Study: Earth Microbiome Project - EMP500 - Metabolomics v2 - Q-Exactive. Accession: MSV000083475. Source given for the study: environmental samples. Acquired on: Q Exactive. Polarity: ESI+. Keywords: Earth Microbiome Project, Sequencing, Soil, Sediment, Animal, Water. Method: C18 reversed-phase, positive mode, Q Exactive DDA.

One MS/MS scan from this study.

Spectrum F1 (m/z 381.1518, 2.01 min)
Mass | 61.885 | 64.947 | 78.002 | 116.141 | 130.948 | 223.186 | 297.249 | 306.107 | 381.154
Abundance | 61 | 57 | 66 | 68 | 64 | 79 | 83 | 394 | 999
No annotation.
